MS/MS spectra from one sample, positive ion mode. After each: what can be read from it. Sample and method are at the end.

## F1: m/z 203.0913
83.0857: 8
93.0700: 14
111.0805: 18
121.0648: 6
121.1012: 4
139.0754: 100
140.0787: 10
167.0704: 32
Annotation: Level 3: related to the [M+H]+ ion of Azelaic acid, O=C(O)CCCCCCCC(=O)O, with +O -H2 (+13.9793 Da). So [M+H]+ of C9H14O5. The formula is firmer than the structure. Retention time: 1.6 min.

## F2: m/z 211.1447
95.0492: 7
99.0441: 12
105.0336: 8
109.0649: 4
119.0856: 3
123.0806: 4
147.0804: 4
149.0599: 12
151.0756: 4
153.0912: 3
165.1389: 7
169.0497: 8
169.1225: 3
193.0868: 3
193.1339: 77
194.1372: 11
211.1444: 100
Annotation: Assigned ions: 193.1339 C11H17N2O+, 165.1389 C10H17N2+, 151.0756 C9H11O2+, 105.0336 C7H5O+, 99.0441 C5H7O2+, 95.0492 C6H7O+. Ion C11H19N2O2+, likely [M+H]+ of C11H18N2O2; structure open. Retention time: 1.6 min.
Ranked candidates for C11H18N2O2 [M+H]+: 8-(1H-imidazol-5-yl)octanoic acid, O=C(O)CCCCCCCc1cnc[nH]1: 22% | other: 78%

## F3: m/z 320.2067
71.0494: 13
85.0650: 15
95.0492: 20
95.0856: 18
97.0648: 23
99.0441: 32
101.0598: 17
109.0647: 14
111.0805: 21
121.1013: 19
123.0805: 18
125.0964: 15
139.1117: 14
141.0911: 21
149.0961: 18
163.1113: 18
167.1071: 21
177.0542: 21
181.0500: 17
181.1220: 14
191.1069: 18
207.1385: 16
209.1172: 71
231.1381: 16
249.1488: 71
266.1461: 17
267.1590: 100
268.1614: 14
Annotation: Fragment formulas: 267.1590 C15H23O4+, 249.1488 C15H21O3+, 209.1172 C12H17O3+, 111.0805 C7H11O+, 99.0441 C5H7O2+, 97.0648 C6H9O+. Ion C15H30NO6+, likely [M+NH4]+ of C15H26O6; structure open. Retention time: 1.8 min.

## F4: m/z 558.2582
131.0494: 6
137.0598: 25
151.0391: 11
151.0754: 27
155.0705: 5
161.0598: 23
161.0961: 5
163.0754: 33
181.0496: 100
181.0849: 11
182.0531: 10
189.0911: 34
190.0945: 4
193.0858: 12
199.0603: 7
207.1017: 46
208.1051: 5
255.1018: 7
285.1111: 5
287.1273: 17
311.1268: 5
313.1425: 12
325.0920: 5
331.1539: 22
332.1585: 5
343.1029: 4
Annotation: Ion C26H40NO12+, likely [M+NH4]+ of C26H36O12; structure open. Retention time: 2.0 min.

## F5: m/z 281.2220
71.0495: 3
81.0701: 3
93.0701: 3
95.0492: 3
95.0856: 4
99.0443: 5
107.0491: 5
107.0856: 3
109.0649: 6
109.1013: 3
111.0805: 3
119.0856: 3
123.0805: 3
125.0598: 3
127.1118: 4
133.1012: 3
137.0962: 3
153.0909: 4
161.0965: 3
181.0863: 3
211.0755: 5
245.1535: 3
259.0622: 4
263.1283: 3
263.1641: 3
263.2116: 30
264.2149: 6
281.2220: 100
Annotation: Ion C16H29N2O2+, likely [M+H]+ of C16H28N2O2; structure open. Retention time: 2.6 min.

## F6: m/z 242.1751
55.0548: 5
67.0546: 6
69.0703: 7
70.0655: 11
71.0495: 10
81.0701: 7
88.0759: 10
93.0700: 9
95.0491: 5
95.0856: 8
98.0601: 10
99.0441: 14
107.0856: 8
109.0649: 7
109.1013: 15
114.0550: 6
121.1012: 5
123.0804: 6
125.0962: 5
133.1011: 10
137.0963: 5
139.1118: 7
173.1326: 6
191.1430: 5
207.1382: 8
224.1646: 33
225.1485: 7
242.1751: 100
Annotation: Fragments: 224.1646 C13H22NO2+, 109.1013 C8H13+, 99.0441 C5H7O2+, 70.0655 C4H8N+. Ion formula C13H24NO3+; adduct and structure open. Retention time: 2.7 min.

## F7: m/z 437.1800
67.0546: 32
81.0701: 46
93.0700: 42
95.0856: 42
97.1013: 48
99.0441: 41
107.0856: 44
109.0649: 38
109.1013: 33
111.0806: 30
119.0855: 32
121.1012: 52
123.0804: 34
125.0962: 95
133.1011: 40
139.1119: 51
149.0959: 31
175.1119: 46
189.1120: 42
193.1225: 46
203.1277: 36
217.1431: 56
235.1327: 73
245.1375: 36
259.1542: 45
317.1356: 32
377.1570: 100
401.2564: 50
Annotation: Ion C20H30NaO9+, likely [M+Na]+ of C20H30O9; structure open. Class: Carboxylic acids and derivatives. Retention time: 3.1 min.

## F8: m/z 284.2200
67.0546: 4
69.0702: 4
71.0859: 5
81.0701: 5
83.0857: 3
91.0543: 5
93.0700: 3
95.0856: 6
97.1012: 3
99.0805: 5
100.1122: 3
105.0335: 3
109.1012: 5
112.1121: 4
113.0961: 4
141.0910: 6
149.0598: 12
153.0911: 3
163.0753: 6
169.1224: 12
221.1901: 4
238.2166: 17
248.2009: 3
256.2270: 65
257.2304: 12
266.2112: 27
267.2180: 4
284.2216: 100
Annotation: Ion formula C16H30NO3+; adduct and structure open. Retention time: 3.6 min.

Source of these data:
Species: Homo sapiens
Acquired on: Q Exactive
Extract: ethanol-water (9:1)
Time: day 7
Method: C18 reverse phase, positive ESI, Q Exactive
Material: feces
Keywords: SEED, untargeted metabolomics, fecal
